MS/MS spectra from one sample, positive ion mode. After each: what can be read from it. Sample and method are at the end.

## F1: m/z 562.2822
263.164	137	C16H23O3+
247.173	164
246.157	200
245.153	999	C16H21O2+
227.143	135	C16H19O+
185.132	387	C14H17+
147.117	140	C11H15+
145.101	386	C11H13+
143.085	145	C11H11+
131.085	201	C10H11+
119.086	150	C9H11+
105.070	126	C8H9+
93.070	139	C7H9+
89.060	154	C4H9O2+
Likely formula C26H40O12 ([M+NH4]+, ion C26H44NO12+). It comes off at 4.8 min.

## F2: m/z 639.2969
639.297	999	precursor
581.255	273	C27H42NaO12+ (loss of C3H6O)
580.280	174
579.277	459	C28H44NaO11+ (loss of C2H4O2)
519.256	314	C26H40NaO9+
459.234	226	C24H36NaO7+
399.213	182	C22H32NaO5+
343.131	706
323.257	175
199.148	456	C15H19+
157.101	140	C12H13+
133.085	248
95.086	143	C7H11+
89.060	371	C4H9O2+
Likely formula C30H48O13 ([M+Na]+, ion C30H48NaO13+). This ion alone may not settle the call. It comes off at 4.9 min.

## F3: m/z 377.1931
377.193	999	precursor
335.182	41	C17H28NaO5+ (loss of C2H2O)
317.172	40	C17H26NaO4+ (loss of C2H4O2)
311.117	21
240.167	29
239.164	61	C14H23O3+
180.146	80
179.143	266	C12H19O+
161.135	48
121.103	43
107.086	26	C8H11+
95.086	49	C7H11+
93.071	31
81.070	42	C6H9+
Likely formula C19H30O6 ([M+Na]+, ion C19H30NaO6+). It comes off at 4.6 min.

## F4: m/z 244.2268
244.227	999	precursor
227.200	389	C14H27O2+ (loss of NH3)
226.216	227	C14H28NO+ (loss of H2O)
203.220	109
202.216	720	C12H28NO+ (loss of C2H2O)
198.221	143	C13H28N+ (loss of CH2O2)
184.206	101	C12H26N+ (loss of C2H4O2)
183.174	76	C12H23O+ (loss of C2H7NO)
109.101	123	C8H13+
107.086	83	C8H11+
95.086	174	C7H11+
85.102	103	C6H13+
81.070	101	C6H9+
79.055	98	C6H7+
The ion is C14H30NO2+. It comes off at 4.9 min.

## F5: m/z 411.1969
411.198	999	precursor
352.180	140
351.177	610	C17H28NaO6+ (loss of C2H4O2)
292.160	48
291.156	222	C15H24NaO4+
231.135	56	C13H20NaO2+
150.136	55
149.132	372	C11H17+
121.101	88	C9H13+
107.086	176	C8H11+
95.086	44	C7H11+
93.070	165	C7H9+
81.070	99	C6H9+
79.055	58	C6H7+
Likely formula C19H32O8 ([M+Na]+, ion C19H32NaO8+). Likely class: Carboxylic acids and derivatives. It comes off at 4.8 min.

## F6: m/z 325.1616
325.162	999	precursor
266.144	78
265.141	406	C13H22NaO4+ (loss of C2H4O2)
205.120	60	C11H18NaO2+
187.148	32	C14H19+
183.138	36	C11H19O2+
147.117	96	C11H15+
145.101	34	C11H13+
124.120	36
123.117	295	C9H15+
119.086	39	C9H11+
105.070	37	C8H9+
98.985	80
81.070	288	C6H9+
Likely formula C15H26O6 ([M+Na]+, ion C15H26NaO6+). Likely class: Carboxylic acids and derivatives. It comes off at 4.6 min.
Structure candidates for C15H26O6 [M+Na]+, most likely first: (3,6-diacetyloxy-2,4-dimethylheptyl) acetate, CC(=O)OCC(C)C(OC(C)=O)C(C)CC(C)OC(C)=O, p=5%; [(3R,4S,6R)-4,6-diacetyloxy-7-methyloctan-3-yl] acetate, CCC(OC(C)=O)C(CC(OC(C)=O)C(C)C)OC(C)=O, p=4%; CCCCCC(OC(C)=O)C(CCOC(C)=O)OC(C)=O (in silico), p=3%; something else, p=88%

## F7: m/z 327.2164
268.263	244
189.164	650	C14H21+
149.132	999	C11H17+
147.117	234	C11H15+
133.101	442
121.101	247	C9H13+
109.101	174	C8H13+
107.086	561	C8H11+
105.070	190	C8H9+
98.985	171
95.086	297	C7H11+
93.070	764	C7H9+
81.070	324	C6H9+
79.055	308	C6H7+
Likely formula C18H30O5 ([M+H]+, ion C18H31O5+). Likely class: Prenol lipids. It comes off at 5.0 min.

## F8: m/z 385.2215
205.159	103	C14H21O+
187.148	229	C14H19+
148.120	76
147.117	999	C11H15+
145.101	178	C11H13+
133.101	69
131.086	110	C10H11+
119.086	304	C9H11+
107.086	65	C8H11+
105.070	369	C8H9+
93.070	81	C7H9+
91.055	218	C7H7+
81.070	101	C6H9+
79.055	54	C6H7+
Likely formula C20H32O7 ([M+H]+, ion C20H33O7+). It comes off at 4.6 min.

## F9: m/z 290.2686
290.269	999	precursor
273.262	5
272.258	23	C16H34NO2+ (loss of H2O)
243.251	72
242.247	349	C15H32NO+ (loss of CH4O2)
153.127	15	C10H17O+
122.081	76	C4H12NO3+
118.086	36	C5H12NO2+
104.071	6
95.086	6
88.076	66	C4H10NO+
86.061	13
85.102	8
Likely formula C16H35NO3 ([M+H]+, ion C16H36NO3+). Likely class: Organonitrogen compounds. It comes off at 4.5 min.
Structure candidates for C16H35NO3 [M+H]+, most likely first: N,N-bis(2-hydroxyethyl)dodecan-1-amine oxide, CCCCCCCCCCCC[N+]([O-])(CCO)CCO, p=46%; something else, p=54%

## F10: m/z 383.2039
383.203	999	precursor
343.131	76
324.186	53
323.183	272	C16H28NaO5+ (loss of C2H4O2)
263.162	43	C14H24NaO3+
207.099	53	C10H16NaO3+
185.117	174	C10H17O3+
125.096	99	C8H13O+
107.086	146	C8H11+
97.102	55	C7H13+
95.086	38	C7H11+
85.065	78	C5H9O+
81.070	67	C6H9+
79.055	70	C6H7+
Likely formula C18H32O7 ([M+Na]+, ion C18H32NaO7+). It comes off at 5.0 min.

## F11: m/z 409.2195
409.219	999	precursor
351.177	254	C17H28NaO6+ (loss of C3H6O)
350.202	157
349.198	664	C18H30NaO5+ (loss of C2H4O2)
289.177	240	C16H26NaO3+
199.169	122	C12H23O2+
189.164	196	C14H21+
149.132	324	C11H17+
133.101	132
121.101	74	C9H13+
107.086	136	C8H11+
95.086	81	C7H11+
93.070	177	C7H9+
81.070	82	C6H9+
Likely formula C20H34O7 ([M+Na]+, ion C20H34NaO7+). It comes off at 5.0 min.

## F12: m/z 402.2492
265.179	217	C16H25O3+
205.159	385	C14H21O+
189.164	167	C14H21+
187.148	290	C14H19+
161.132	170	C12H17+
147.117	999	C11H15+
121.101	213	C9H13+
119.086	268	C9H11+
107.086	168	C8H11+
105.070	256	C8H9+
95.086	155	C7H11+
95.050	184	C6H7O+
91.055	159	C7H7+
81.070	213	C6H9+
Likely formula C20H32O7 ([M+NH4]+, ion C20H36NO7+). It comes off at 4.7 min.

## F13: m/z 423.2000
423.198	999	precursor
365.192	85
364.181	91
363.177	348	C18H28NaO6+ (loss of C2H4O2)
305.172	61	C16H26NaO4+
304.160	35
303.156	182	C16H24NaO4+
243.136	30	C14H20NaO2+
221.153	38	C14H21O2+
161.132	55	C12H17+
121.101	33	C9H13+
119.087	32
107.086	38	C8H11+
81.070	44	C6H9+
Likely formula C20H32O8 ([M+Na]+, ion C20H32NaO8+). It comes off at 4.8 min.

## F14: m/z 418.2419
391.146	460
281.174	324	C16H25O4+
239.164	250	C14H23O3+
221.153	999	C14H21O2+
203.143	421	C14H19O+
185.132	234	C14H17+
175.148	213	C13H19+
161.132	824	C12H17+
121.101	304	C9H13+
119.086	286	C9H11+
107.086	240	C8H11+
95.086	204	C7H11+
93.070	203	C7H9+
81.070	264	C6H9+
Likely formula C20H32O8 ([M+NH4]+, ion C20H36NO8+). It comes off at 4.8 min.

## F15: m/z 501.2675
261.185	328	C17H25O2+
201.164	999	C15H21+
173.132	255	C13H17+
159.117	514	C12H15+
145.101	693	C11H13+
133.101	243
131.085	490	C10H11+
119.086	338	C9H11+
117.070	342	C9H9+
107.086	233	C8H11+
105.070	294	C8H9+
95.086	236	C7H11+
93.070	253	C7H9+
91.055	279	C7H7+
Likely formula C25H40O10 ([M+H]+, ion C25H41O10+). It comes off at 5.0 min.

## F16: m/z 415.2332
176.151	180
175.148	999	C13H19+
147.117	110	C11H15+
133.101	263
120.089	111
119.086	996	C9H11+
109.101	39
107.086	68	C8H11+
105.070	190	C8H9+
95.086	105	C7H11+
93.070	64	C7H9+
91.055	139	C7H7+
81.070	85	C6H9+
79.055	41	C6H7+
Likely formula C21H34O8 ([M+H]+, ion C21H35O8+). It comes off at 5.0 min.
Structure candidates for C21H34O8 [M+H]+, most likely first: CC(=O)OC(C)C=CC1=C(C)CC(OC2OC(CO)C(O)C(O)C2O)CC1(C)C (in silico), p=11%; something else, p=89%

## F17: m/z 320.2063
261.146	11
244.162	25
243.159	138	C13H23O4+ (loss of C2H7NO2)
184.141	13
183.138	88	C11H19O2+
179.143	20
124.120	123
123.117	999	C9H15+
95.086	24
82.074	38
81.070	487	C6H9+
79.055	15
Likely formula C15H26O6 ([M+NH4]+, ion C15H30NO6+). It comes off at 4.7 min.
Structure candidates for C15H26O6 [M+NH4]+, most likely first: 2,2-bis(acetyloxymethyl)heptyl acetate, CCCCCC(COC(C)=O)(COC(C)=O)COC(C)=O, p=32%; (6,7-diacetyloxy-5-ethylheptyl) acetate, CCC(CCCCOC(C)=O)C(COC(C)=O)OC(C)=O, p=4%; CCCCCCC(OC(C)=O)C(COC(C)=O)OC(C)=O (in silico), p=4%; something else, p=60%

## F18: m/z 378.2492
246.141	46
245.138	250	C12H21O5+
186.120	133
185.117	999	C10H17O3+
149.060	38
129.055	77	C6H9O3+
125.096	264	C8H13O+
108.089	46
107.086	509	C8H11+
97.102	183	C7H13+
95.086	43	C7H11+
85.065	400	C5H9O+
81.070	205	C6H9+
79.055	212	C6H7+
Likely formula C18H32O7 ([M+NH4]+, ion C18H36NO7+). It comes off at 5.0 min.

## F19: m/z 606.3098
409.221	139	C22H33O7+
349.201	167	C20H29O5+
289.180	191	C18H25O3+
230.162	207
229.159	999	C16H21O+
211.148	158	C16H19+
187.148	213	C14H19+
171.117	521	C13H15+
145.101	187	C11H13+
143.086	151	C11H11+
131.086	145	C10H11+
129.070	194	C10H9+
95.050	495	C6H7O+
89.060	185	C4H9O2+
Likely formula C28H44O13 ([M+NH4]+, ion C28H48NO13+). It comes off at 4.7 min.

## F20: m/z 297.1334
186.221	96
179.143	28
151.075	18
134.068	110
133.065	999	C9H9O+
129.055	18
123.081	20
121.101	17
111.044	17
107.086	21
105.070	32
95.086	22
83.050	19
81.070	19
Likely formula C15H20O6 ([M+H]+, ion C15H21O6+). It comes off at 4.7 min.

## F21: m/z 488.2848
291.195	368	C18H27O3+
231.174	687	C16H23O+
213.164	369	C16H21+
173.132	999	C13H17+
147.117	420	C11H15+
145.101	384	C11H13+
133.101	369
131.086	471	C10H11+
121.101	310	C9H13+
119.086	399	C9H11+
107.086	337	C8H11+
105.070	295	C8H9+
95.086	311	C7H11+
81.070	275	C6H9+
Likely formula C24H38O9 ([M+NH4]+, ion C24H42NO9+). It comes off at 4.8 min.

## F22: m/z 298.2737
298.276	215	precursor
281.267	178
280.263	748	C18H34NO+ (loss of H2O)
186.221	446	C12H28N+
179.143	174
161.132	127	C12H17+
145.101	999	C11H13+
134.068	421
133.065	415
121.103	176
119.086	141	C9H11+
95.086	214	C7H11+
93.070	114	C7H9+
81.070	177	C6H9+
Likely formula C18H35NO2 ([M+H]+, ion C18H36NO2+). It comes off at 4.6 min.

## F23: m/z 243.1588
186.222	14
183.138	19
124.120	106
123.117	876	C9H15+
95.086	56	C7H11+
85.065	11
82.074	81
81.070	999	C6H9+
79.055	40	C6H7+
Likely formula C13H22O4 ([M+H]+, ion C13H23O4+). It comes off at 4.7 min.

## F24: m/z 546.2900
349.201	233	C20H29O5+
289.179	448	C18H25O3+
231.174	308	C16H23O+
230.162	213
229.159	999	C16H21O+
213.164	261	C16H21+
173.132	298	C13H17+
171.117	469	C13H15+
145.101	575	C11H13+
131.086	285	C10H11+
119.086	203	C9H11+
117.070	220	C9H9+
95.050	253	C6H7O+
89.060	333	C4H9O2+
Likely formula C26H40O11 ([M+NH4]+, ion C26H44NO11+). It comes off at 4.7 min.

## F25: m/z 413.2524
233.190	78	C16H25O+
215.179	123	C16H23+
175.148	515	C13H19+
159.117	61	C12H15+
147.117	77	C11H15+
145.101	85	C11H13+
133.101	167
119.086	999	C9H11+
107.086	65	C8H11+
105.070	153	C8H9+
95.086	81	C7H11+
93.070	72	C7H9+
91.055	151	C7H7+
81.070	73	C6H9+
Likely formula C22H36O7 ([M+H]+, ion C22H37O7+). It comes off at 5.1 min.

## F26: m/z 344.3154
309.298	271
308.294	999	C20H38NO+ (loss of 2 H2O)
306.279	109
288.268	72
278.284	195	C19H36N+ (loss of CH6O3)
176.961	559
149.132	342	C11H17+
121.101	94	C9H13+
109.101	112	C8H13+
107.086	137	C8H11+
95.086	166	C7H11+
93.070	121	C7H9+
83.086	78	C6H11+
81.070	148	C6H9+
Likely formula C20H41NO3 ([M+H]+, ion C20H42NO3+). It comes off at 5.0 min.

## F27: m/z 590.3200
333.206	230	C20H29O4+
274.188	223
273.185	999	C18H25O2+
255.174	185	C18H23O+
213.164	214	C16H21+
173.132	307	C13H17+
159.117	244	C12H15+
147.117	199	C11H15+
145.101	248	C11H13+
133.101	217
133.086	194
131.085	218	C10H11+
119.086	167	C9H11+
89.060	328	C4H9O2+
Likely formula C28H44O12 ([M+NH4]+, ion C28H48NO12+). It comes off at 5.0 min.

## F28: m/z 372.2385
295.190	405	C17H27O4+ (loss of C2H7NO2)
278.183	226
277.180	999	C17H25O3+ (loss of C2H9NO3)
267.195	443	C16H27O3+
250.188	161
249.185	751	C16H25O2+
239.128	163	C13H19O4+
235.169	270	C15H23O2+
231.174	169	C16H23O+
221.117	701
193.122	271	C12H17O2+
175.112	185	C12H15O+
165.127	184	C11H17O+
137.060	178	C8H9O2+
Likely formula C19H30O6 ([M+NH4]+, ion C19H34NO6+). It comes off at 4.6 min.

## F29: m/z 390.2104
211.133	173	C12H19O3+
152.115	130
151.112	999	C10H15O+
149.023	588	C8H5O3+
135.117	116	C10H15+
133.101	282
109.101	106	C8H13+
107.086	181	C8H11+
105.070	111	C8H9+
95.050	138	C6H7O+
93.070	254	C7H9+
91.055	78	C7H7+
81.070	89	C6H9+
79.055	64	C6H7+
Likely formula C18H28O8 ([M+NH4]+, ion C18H32NO8+). Likely class: Carboxylic acids and derivatives. It comes off at 4.5 min.

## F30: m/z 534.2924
397.222	137	C21H33O7+
337.200	128	C19H29O5+
277.180	169	C17H25O3+
218.162	118
217.159	642	C15H21O+
199.148	312	C15H19+
160.120	165
159.117	999	C12H15+
157.101	215	C12H13+
145.101	169	C11H13+
131.086	213	C10H11+
119.086	133	C9H11+
117.070	210	C9H9+
89.060	154	C4H9O2+
Likely formula C25H40O11 ([M+NH4]+, ion C25H44NO11+). It comes off at 4.6 min.

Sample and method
Organism or sample type: Homo sapiens
Instrument: Q Exactive
Study design: Skin swabs from the left hip of two human corpses were collected at multiple time points during a forensic decomposition study. The design follows days since placement and the transition before and after body rupture.
Preparation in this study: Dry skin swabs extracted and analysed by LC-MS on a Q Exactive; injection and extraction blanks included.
Sample metadata: clinical group: pre rupture; material: skin swab, left hip (dry swab); time: 2 days since placement
Study: Swabs from Forensics Body Decomposition Project
MassIVE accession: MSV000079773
